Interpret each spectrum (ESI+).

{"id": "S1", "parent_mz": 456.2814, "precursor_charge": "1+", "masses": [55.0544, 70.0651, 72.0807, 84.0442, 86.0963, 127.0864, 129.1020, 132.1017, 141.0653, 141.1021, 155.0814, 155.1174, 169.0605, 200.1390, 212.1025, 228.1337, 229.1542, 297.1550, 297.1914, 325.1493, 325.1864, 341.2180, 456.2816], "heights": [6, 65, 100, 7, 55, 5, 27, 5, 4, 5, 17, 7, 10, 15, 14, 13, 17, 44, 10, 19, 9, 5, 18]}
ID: Ion C21H38N5O6+, likely [M+H]+ of C21H37N5O6; structure open. Estimated probability 0.96. It comes off at 4.1 min.
Peaks: 456.2816: precursor; 341.2180: C16H29N4O4+ loss of C5H9NO2; 325.1864: C15H25N4O4+ loss of C6H13NO2; 325.1493: C14H21N4O5+ loss of C7H17NO; 297.1914: C14H25N4O3+ loss of C7H13NO3; 297.1550: C13H21N4O4+ loss of C8H17NO2; 229.1542: C11H21N2O3+; 228.1337: C10H18N3O3+; 212.1025: C9H14N3O3+; 200.1390: C9H18N3O2+; 169.0605: C7H9N2O3+; 155.1174: C8H15N2O+; 155.0814: C7H11N2O2+; 141.1021: C7H13N2O+; 141.0653: C6H9N2O2+; 132.1017: C6H14NO2+; 129.1020: C6H13N2O+; 127.0864: C6H11N2O+; 86.0963: C5H12N+; 84.0442: C4H6NO+; 72.0807: C4H10N+; 70.0651: C4H8N+; 55.0544: C4H7+

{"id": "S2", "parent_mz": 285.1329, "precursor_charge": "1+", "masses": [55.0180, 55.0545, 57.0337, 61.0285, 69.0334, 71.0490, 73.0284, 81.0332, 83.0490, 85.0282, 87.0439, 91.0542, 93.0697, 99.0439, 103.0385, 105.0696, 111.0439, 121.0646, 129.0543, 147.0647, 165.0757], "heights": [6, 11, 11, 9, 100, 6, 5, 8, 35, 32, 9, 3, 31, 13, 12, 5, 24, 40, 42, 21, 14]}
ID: Ion C14H21O6+, likely [M+H]+ of C14H20O6; structure open. Estimated probability 0.99. It comes off at 4.2 min.
Possible structures for C14H20O6 [M+H]+ (probability): 0.11 Cc1ccc(C2OCC(O)C(C(O)C(O)CO)O2)cc1; 0.09 Cc1ccc(C2OC(CO)C(O)C(C(O)CO)O2)cc1; 0.06 OCC(O)C1OCc2ccccc2COC1C(O)CO; 0.74 other
Peaks: 165.0757: C6H13O5+ loss of C8H8O; 147.0647: C6H11O4+ loss of C8H10O2; 129.0543: C6H9O3+ loss of C8H12O3; 121.0646: C8H9O+ loss of C6H12O5; 111.0439: C6H7O2+ loss of C8H14O4; 105.0696: C8H9+ loss of C6H12O6; 103.0385: C4H7O3+ loss of C10H14O3; 99.0439: C5H7O2+ loss of C9H14O4; 93.0697: C7H9+ loss of C7H12O6; 87.0439: C4H7O2+ loss of C10H14O4; 85.0282: C4H5O2+; 83.0490: C5H7O+; 81.0332: C5H5O+; 73.0284: C3H5O2+; 71.0490: C4H7O+; 69.0334: C4H5O+; 61.0285: C2H5O2+; 57.0337: C3H5O+; 55.0545: C4H7+; 55.0180: C3H3O+

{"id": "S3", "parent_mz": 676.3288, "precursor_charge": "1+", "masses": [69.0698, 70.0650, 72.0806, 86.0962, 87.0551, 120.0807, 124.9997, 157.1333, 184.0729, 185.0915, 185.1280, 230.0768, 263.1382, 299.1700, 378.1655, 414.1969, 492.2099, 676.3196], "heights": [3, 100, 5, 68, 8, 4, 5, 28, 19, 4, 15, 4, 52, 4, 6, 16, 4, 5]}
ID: Ion C31H46N7O10+, likely [M+H]+ of C31H45N7O10; structure open. Estimated probability 0.97. It comes off at 4.2 min.
Possible structures for C31H45N7O10 [M+H]+ (probability): 0.17 CCC(C)C(NC(=O)C(C)N)C(=O)NC(CC(N)=O)C(=O)NC(CC(=O)O)C(=O)N1CCCC1C(=O)NC(Cc1ccccc1)C(=O)O (in silico); 0.83 other
Peaks: 414.1969: C17H28N5O7+; 263.1382: C14H19N2O3+; 185.1280: C9H17N2O2+; 184.0729: C9H12O4+•; 157.1333: C8H17N2O+; 120.0807: C8H10N+; 87.0551: C3H7N2O+; 86.0962: C5H12N+; 72.0806: C4H10N+; 70.0650: C4H8N+

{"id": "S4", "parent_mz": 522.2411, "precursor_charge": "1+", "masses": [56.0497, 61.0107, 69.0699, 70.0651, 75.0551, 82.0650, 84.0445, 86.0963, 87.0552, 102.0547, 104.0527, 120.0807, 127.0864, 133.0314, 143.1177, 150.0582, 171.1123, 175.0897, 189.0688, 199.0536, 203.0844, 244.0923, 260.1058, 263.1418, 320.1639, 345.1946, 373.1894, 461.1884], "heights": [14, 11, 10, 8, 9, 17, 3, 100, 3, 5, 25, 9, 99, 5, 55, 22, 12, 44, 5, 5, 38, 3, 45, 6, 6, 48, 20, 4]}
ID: Ion C21H40N5O6S2+, likely [M+H]+ of C21H39N5O6S2; structure open. Estimated probability 0.98. It comes off at 4.1 min.
Possible structures for C21H39N5O6S2 [M+H]+ (probability): 0.22 CCC(C)C(NC(=O)CNC(=O)C(CCSC)NC(=O)C(C)N)C(=O)NC(CCSC)C(=O)O (in silico); 0.78 other
Peaks: 373.1894: C16H29N4O4S+ loss of C5H11NO2S; 345.1946: C15H29N4O3S+ loss of C6H11NO3S; 320.1639: C13H26N3O4S+; 175.0897: C7H15N2OS+; 171.1123: C8H15N2O2+; 150.0582: C5H12NO2S+; 143.1177: C7H15N2O+; 133.0314: C5H9O2S+; 127.0864: C6H11N2O+; 120.0807: C8H10N+; 104.0527: C4H10NS+; 102.0547: C4H8NO2+; 86.0963: C5H12N+; 82.0650: C5H8N+; 75.0551: C2H7N2O+; 70.0651: C4H8N+; 69.0699: C5H9+; 61.0107: C2H5S+; 56.0497: C3H6N+

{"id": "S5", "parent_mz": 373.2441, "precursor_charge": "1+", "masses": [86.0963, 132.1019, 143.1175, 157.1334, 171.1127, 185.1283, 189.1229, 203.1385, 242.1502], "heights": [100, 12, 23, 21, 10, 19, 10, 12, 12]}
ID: Ion C17H33N4O5+, likely [M+H]+ of C17H32N4O5; structure open. Estimated probability 0.95. It comes off at 4.1 min.
Peaks: 242.1502: C11H20N3O3+ loss of C6H13NO2; 203.1385: C9H19N2O3+ loss of C8H14N2O2; 189.1229: C8H17N2O3+ loss of C9H16N2O2; 185.1283: C9H17N2O2+ loss of C8H16N2O3; 171.1127: C8H15N2O2+; 157.1334: C8H17N2O+; 143.1175: C7H15N2O+; 132.1019: C6H14NO2+; 86.0963: C5H12N+

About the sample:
Sample origin: Homo sapiens
MS platform: Q Exactive
Clinical group: cystic fibrosis
Treatment: before Trikafta
Study: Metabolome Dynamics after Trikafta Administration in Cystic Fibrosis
